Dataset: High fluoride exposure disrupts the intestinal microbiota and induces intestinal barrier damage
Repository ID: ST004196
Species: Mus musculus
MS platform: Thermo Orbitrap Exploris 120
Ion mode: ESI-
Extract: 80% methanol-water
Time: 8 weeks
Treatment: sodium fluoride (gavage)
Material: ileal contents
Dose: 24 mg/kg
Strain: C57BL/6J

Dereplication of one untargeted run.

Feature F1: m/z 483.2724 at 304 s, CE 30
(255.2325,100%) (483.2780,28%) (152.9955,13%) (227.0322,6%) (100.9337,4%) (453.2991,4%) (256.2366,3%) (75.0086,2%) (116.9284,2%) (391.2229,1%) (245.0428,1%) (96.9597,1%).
lysophosphatidylglycerol; LPG 16:0; C22H45O9P; [M-H]-.
Fragment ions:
  255.2325 C16H31O2-
  227.0322 C6H12O7P-
  152.9955 C3H6O5P-

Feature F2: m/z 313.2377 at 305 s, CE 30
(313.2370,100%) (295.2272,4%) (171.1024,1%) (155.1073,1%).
C18H33O4-; most likely C18H34O4 as [M-H]-. No structure assigned. Likely class: Fatty Acyls.
Fragment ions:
  313.2370 precursor
  295.2272 C18H31O3-
  171.1024 C9H15O3-
  155.1073 C9H15O2-
Ranked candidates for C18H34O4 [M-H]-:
  11% 18-hydroxy-(9,10)-epoxy-octadecanoate, O=C(O)CCCCCCCC1OC1CCCCCCCCO
  89% other

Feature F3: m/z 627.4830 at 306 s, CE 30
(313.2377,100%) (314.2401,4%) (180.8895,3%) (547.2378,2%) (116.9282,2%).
Composition C36H67O8-; not identified further. Likely class: Fatty Acyls.
Fragment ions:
  313.2377 C18H33O4-

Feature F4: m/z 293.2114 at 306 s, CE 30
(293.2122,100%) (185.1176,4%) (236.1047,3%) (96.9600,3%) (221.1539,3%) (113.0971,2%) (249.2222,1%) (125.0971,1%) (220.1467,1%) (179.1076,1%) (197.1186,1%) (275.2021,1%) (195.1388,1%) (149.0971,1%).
C18H29O3-; most likely C18H30O3 as [M-H]-. No structure assigned. Likely class: Fatty Acyls.
Fragment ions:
  293.2122 precursor
  249.2222 C17H29O-
  221.1539 C14H21O2-
  220.1467 C14H20O2-•
  197.1186 C11H17O3-
  195.1388 C12H19O2-
  185.1176 C10H17O3-
  179.1076 C11H15O2-
  149.0971 C10H13O-
  125.0971 C8H13O-
  113.0971 C7H13O-

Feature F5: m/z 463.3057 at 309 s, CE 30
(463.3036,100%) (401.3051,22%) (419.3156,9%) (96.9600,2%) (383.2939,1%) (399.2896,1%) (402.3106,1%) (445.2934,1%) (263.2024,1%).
Composition C27H43O6-; not identified further. Likely class: Steroids and steroid derivatives.
Fragment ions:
  463.3036 precursor
  419.3156 C26H43O4-
  401.3051 C26H41O3-
  399.2896 C26H39O3-
  383.2939 C26H39O2-

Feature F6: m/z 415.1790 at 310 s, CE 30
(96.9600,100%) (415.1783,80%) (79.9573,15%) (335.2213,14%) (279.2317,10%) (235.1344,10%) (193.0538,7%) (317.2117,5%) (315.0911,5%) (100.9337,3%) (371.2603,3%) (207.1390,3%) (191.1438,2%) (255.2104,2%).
C20H31O7S-; most likely C20H32O7S as [M-H]-. No structure assigned.
Fragment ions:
  415.1783 precursor
  335.2213 C20H31O4-
  317.2117 C20H29O3-
  315.0911 C14H19O6S-
  279.2317 C18H31O2-
  235.1344 C14H19O3-
  193.0538 C7H13O4S-
  96.9600 HO4S-

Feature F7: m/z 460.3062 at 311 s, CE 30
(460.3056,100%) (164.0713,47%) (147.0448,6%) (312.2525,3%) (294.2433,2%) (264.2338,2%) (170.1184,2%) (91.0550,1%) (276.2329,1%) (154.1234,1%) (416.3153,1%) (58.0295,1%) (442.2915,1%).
C27H42NO5-; most likely C27H43NO5 as [M-H]-. No structure assigned. Likely class: Carboxylic acids and derivatives.
Fragment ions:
  460.3056 precursor
  294.2433 C18H32NO2-
  164.0713 C9H10NO2-
  147.0448 C9H7O2-
Ranked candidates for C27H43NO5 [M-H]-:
  17% O=C(CCCCCCCC1OC1CCCCCCCCO)NC(Cc1ccccc1)C(=O)O (in silico)
  83% other

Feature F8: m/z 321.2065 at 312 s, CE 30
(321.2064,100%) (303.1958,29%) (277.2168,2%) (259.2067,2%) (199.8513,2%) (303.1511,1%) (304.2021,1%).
C19H29O4-; most likely C19H30O4 as [M-H]-. No structure assigned.
Fragment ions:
  321.2064 precursor
  303.1958 C19H27O3-
  277.2168 C18H29O2-
  259.2067 C18H27O-

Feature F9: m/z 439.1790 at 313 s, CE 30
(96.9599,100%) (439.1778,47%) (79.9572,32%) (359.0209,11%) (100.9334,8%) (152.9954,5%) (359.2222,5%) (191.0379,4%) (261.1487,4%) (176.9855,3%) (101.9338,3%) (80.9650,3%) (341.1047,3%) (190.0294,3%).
C22H31O7S-; most likely C22H32O7S as [M-H]-. No structure assigned.
Fragment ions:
  439.1778 precursor
  359.2222 C22H31O4-
  191.0379 C7H11O4S-
  96.9599 HO4S-

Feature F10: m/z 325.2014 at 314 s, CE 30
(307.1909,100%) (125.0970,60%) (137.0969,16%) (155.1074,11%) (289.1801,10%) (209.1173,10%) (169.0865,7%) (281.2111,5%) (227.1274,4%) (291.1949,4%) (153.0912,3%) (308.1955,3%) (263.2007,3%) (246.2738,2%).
C18H29O5-; most likely C18H30O5 as [M-H]-. No structure assigned. Likely class: Fatty Acyls.
Fragment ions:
  307.1909 C18H27O4-
  289.1801 C18H25O3-
  281.2111 C17H29O3-
  209.1173 C12H17O3-
  169.0865 C9H13O3-
  155.1074 C9H15O2-
  137.0969 C9H13O-
  125.0970 C8H13O-

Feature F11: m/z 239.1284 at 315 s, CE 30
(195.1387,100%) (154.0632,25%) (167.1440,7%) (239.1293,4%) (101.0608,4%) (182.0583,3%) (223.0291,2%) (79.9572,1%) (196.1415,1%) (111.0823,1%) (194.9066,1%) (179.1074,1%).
C13H19O4-; most likely C13H20O4 as [M-H]-. No structure assigned.
Fragment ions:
  239.1293 precursor
  195.1387 C12H19O2-
  167.1440 C11H19O-
  154.0632 C8H10O3-•
  101.0608 C5H9O2-
Ranked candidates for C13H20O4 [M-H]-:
  7% CC(C)CC(=O)C1=C(O)C(CC(C)C)OC1=O
  7% CC(C)(C)C(=O)C1(O)OC(=O)C=C1C(C)(C)C (in silico)
  86% other

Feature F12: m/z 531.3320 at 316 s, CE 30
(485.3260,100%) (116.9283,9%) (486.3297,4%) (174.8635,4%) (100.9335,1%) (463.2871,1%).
Composition C31H47O7-; not identified further. Likely class: Prenol lipids.
Fragment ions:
  485.3260 C30H45O5-

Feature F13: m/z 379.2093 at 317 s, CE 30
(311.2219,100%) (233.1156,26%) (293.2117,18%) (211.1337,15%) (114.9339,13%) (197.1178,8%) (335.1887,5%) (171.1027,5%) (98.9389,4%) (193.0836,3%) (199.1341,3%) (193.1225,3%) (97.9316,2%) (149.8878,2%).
Composition C19H32NaO6-; not identified further. Another ion of the same compound would help confirm this.
Fragment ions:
  311.2219 C18H31O4-
  293.2117 C18H29O3-
  233.1156 C12H18NaO3-
  211.1337 C12H19O3-
  197.1178 C11H17O3-
  171.1027 C9H15O3-

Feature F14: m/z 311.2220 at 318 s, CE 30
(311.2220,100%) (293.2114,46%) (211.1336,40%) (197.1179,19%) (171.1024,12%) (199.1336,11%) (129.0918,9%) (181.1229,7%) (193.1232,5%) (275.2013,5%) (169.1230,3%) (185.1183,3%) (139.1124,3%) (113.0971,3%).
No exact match. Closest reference: FA 18:2;O ([M-H]- 295.2279), shifted by +15.9949 (+O). (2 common, 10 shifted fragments) Formula C18H32O4, [M-H]-. Most simply an extra oxygen (hydroxylated or oxidized form), position undetermined. The link is tentative. Possibly an in-source product of F13.
Fragment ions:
  311.2220 precursor
  293.2114 C18H29O3-
  275.2013 C18H27O2-
  211.1336 C12H19O3-
  199.1336 C11H19O3-
  197.1179 C11H17O3-
  193.1232 C12H17O2-
  185.1183 C10H17O3-
  181.1229 C11H17O2-
  171.1024 C9H15O3-
  169.1230 C10H17O2-
  129.0918 C7H13O2-
  113.0971 C7H13O-

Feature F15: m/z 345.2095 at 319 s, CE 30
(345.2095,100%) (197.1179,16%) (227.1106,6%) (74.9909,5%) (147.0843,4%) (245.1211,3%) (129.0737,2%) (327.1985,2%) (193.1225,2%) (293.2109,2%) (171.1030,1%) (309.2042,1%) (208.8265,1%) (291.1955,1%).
Composition C18H33O4S-; not identified further. Likely class: Fatty Acyls.
Fragment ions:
  345.2095 precursor
  327.1985 C18H31O3S-
  293.2109 C18H29O3-
  291.1955 C18H27O3-
  245.1211 C12H21O3S-
  227.1106 C12H19O2S-
  197.1179 C11H17O3-
  193.1225 C12H17O2-
  171.1030 C9H15O3-
  147.0843 C7H15OS-
  129.0737 C7H13S-
  74.9909 C2H3OS-

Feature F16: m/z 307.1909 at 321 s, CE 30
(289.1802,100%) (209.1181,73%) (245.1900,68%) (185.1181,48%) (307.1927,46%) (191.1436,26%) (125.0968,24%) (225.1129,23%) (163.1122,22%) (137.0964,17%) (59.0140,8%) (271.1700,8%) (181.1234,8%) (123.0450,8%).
C18H27O4-; most likely C18H28O4 as [M-H]-. No structure assigned.
Fragment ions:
  307.1927 precursor
  289.1802 C18H25O3-
  271.1700 C18H23O2-
  245.1900 C17H25O-
  225.1129 C12H17O4-
  209.1181 C12H17O3-
  191.1436 C13H19O-
  185.1181 C10H17O3-
  181.1234 C11H17O2-
  163.1122 C11H15O-
  137.0964 C9H13O-
  125.0968 C8H13O-
  123.0450 C7H7O2-
  59.0140 C2H3O2-

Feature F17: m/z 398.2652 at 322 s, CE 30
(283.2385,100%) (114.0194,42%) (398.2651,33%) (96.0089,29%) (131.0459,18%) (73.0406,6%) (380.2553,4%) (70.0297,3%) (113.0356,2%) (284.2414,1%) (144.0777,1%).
Composition C20H36N3O5-; not identified further. Likely class: Carboxylic acids and derivatives.
Fragment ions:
  398.2651 precursor
  283.2385 C16H31N2O2-
  131.0459 C4H7N2O3-
  114.0194 C4H4NO3-
  96.0089 C4H2NO2-
  73.0406 C2H5N2O-

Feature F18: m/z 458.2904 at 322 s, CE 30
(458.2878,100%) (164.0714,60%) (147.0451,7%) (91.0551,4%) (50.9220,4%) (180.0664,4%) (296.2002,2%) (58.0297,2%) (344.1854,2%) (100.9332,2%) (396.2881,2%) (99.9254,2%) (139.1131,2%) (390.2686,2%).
C27H40NO5-; most likely C27H41NO5 as [M-H]-. No structure assigned. Likely class: Carboxylic acids and derivatives.
Fragment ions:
  458.2878 precursor
  180.0664 C9H10NO3-
  164.0714 C9H10NO2-
  147.0451 C9H7O2-
  91.0551 C7H7-

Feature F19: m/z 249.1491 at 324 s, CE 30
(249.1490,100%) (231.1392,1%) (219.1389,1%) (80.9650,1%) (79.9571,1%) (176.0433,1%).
Composition C15H21O3-; not identified further.
Fragment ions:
  249.1490 precursor
  231.1392 C15H19O2-
  219.1389 C14H19O2-
Ranked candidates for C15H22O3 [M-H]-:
  26% C=C(C)C1CC2(C)C(=CC1=O)C(O)C(O)CC2C
  74% other

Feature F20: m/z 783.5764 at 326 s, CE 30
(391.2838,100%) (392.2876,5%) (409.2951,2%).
Composition C48H79O8-; not identified further. Likely class: Steroids and steroid derivatives.
Fragment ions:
  391.2838 C24H39O4-

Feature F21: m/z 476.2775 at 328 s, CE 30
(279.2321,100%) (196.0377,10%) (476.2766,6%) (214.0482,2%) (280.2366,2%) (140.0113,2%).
lysophosphatidylethanolamine; LPE 18:2; C23H44NO7P; [M-H]-.
Fragment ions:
  476.2766 precursor
  279.2321 C18H31O2-
  196.0377 C5H11NO5P-

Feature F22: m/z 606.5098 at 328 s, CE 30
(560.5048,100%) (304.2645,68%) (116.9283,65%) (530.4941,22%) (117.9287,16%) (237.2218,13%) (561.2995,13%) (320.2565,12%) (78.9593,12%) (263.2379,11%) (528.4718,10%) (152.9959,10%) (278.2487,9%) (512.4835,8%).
Composition C37H68NO5-; not identified further. Likely class: Sphingolipids.
Fragment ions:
  560.5048 C36H66NO3-
  530.4941 C35H64NO2-
  512.4835 C35H62NO-
  304.2645 C20H34NO-
  278.2487 C18H32NO-
  263.2379 C18H31O-
  237.2218 C16H29O-

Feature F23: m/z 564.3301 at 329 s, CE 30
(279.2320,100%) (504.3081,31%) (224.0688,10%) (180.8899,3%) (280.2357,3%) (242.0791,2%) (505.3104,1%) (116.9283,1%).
Level 3: LPC 18:2 | C26H50NO7P | [M+HCOO]-.
Fragment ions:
  504.3081 C25H47NO7P-
  279.2320 C18H31O2-
  224.0688 C7H15NO5P-

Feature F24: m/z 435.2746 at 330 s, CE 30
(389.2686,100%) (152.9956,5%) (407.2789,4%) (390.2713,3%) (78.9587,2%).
Composition C25H39O6-; not identified further. Likely class: Steroids and steroid derivatives.
Fragment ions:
  389.2686 C24H37O4-

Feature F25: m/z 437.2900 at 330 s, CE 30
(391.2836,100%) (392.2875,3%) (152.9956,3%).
Composition C25H41O6-; not identified further. Likely class: Steroids and steroid derivatives.
Fragment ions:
  391.2836 C24H39O4-

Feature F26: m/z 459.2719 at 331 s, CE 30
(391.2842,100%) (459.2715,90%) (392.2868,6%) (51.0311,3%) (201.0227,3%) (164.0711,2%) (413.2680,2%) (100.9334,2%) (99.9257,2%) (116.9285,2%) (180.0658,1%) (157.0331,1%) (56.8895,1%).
Composition C25H40NaO6-; not identified further. Another ion of the same compound would help confirm this.
Fragment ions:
  459.2715 precursor
  391.2842 C24H39O4-

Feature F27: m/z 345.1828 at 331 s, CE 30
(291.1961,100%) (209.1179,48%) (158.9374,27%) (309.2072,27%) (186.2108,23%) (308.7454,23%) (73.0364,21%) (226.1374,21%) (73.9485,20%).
C18H30ClO4-; most likely C18H30O4 as [M+Cl]-. No structure assigned. Likely class: Fatty Acyls. Another ion of the same compound would help confirm this.
Fragment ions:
  309.2072 C18H29O4-
  291.1961 C18H27O3-
  209.1179 C12H17O3-

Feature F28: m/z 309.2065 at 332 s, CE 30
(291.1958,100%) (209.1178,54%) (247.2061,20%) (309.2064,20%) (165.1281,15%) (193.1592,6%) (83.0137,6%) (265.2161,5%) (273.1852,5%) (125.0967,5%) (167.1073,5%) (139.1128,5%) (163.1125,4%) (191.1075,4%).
Composition C18H29O4-; not identified further. Likely class: Fatty Acyls.
Fragment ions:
  309.2064 precursor
  291.1958 C18H27O3-
  273.1852 C18H25O2-
  265.2161 C17H29O2-
  247.2061 C17H27O-
  209.1178 C12H17O3-
  193.1592 C13H21O-
  167.1073 C10H15O2-
  165.1281 C11H17O-
  163.1125 C11H15O-
  139.1128 C9H15O-
  125.0967 C8H13O-
  83.0137 C4H3O2-

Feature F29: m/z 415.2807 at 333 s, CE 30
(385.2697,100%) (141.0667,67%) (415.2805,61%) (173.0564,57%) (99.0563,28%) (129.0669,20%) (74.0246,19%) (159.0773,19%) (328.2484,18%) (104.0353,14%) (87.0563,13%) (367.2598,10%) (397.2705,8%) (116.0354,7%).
C21H39N2O6-; most likely C21H40N2O6 as [M-H]-. No structure assigned. Likely class: Carboxylic acids and derivatives.
Fragment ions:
  415.2805 precursor
  397.2705 C21H37N2O5-
  385.2697 C20H37N2O5-
  367.2598 C20H35N2O4-
  328.2484 C18H34NO4-
  173.0564 C6H9N2O4-
  159.0773 C6H11N2O3-
  141.0667 C6H9N2O2-
  129.0669 C5H9N2O2-
  116.0354 C4H6NO3-
  104.0353 C3H6NO3-
  99.0563 C4H7N2O-
  87.0563 C3H7N2O-
  74.0246 C2H4NO2-
Ranked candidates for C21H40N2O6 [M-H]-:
  15% CCCCCCCCCCCCCC(O)CC(=O)NCC(=O)NC(CO)C(=O)O (in silico)
  3% CC(C)CCCCCCCCCCC(O)CC(=O)NCC(=O)NC(CO)C(=O)O (in silico)
  82% other

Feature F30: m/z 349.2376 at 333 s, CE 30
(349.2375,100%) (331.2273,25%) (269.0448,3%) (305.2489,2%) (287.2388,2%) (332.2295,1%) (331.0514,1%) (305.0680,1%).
C21H33O4-; most likely C21H34O4 as [M-H]-. No structure assigned.
Fragment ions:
  349.2375 precursor
  331.2273 C21H31O3-
  305.2489 C20H33O2-

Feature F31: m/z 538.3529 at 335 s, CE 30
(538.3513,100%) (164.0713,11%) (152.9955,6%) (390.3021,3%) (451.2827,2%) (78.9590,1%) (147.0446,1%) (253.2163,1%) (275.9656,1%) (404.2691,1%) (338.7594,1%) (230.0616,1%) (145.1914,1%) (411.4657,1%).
Composition C33H48NO5-; not identified further. Likely class: Steroids and steroid derivatives.
Fragment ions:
  538.3513 precursor
  253.2163 C16H29O2-
  164.0713 C9H10NO2-
  147.0446 C9H7O2-

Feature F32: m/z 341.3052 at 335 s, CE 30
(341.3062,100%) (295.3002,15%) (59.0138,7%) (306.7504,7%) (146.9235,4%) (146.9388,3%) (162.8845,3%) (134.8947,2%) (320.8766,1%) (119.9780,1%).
Composition C21H41O3-; not identified further. Likely class: Fatty Acyls.
Fragment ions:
  341.3062 precursor
  295.3002 C20H39O-
  59.0138 C2H3O2-

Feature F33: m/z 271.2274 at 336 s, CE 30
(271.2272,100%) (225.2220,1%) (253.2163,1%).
Composition C16H31O3-; not identified further. Likely class: Fatty Acyls.
Fragment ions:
  271.2272 precursor
  253.2163 C16H29O2-
  225.2220 C15H29O-
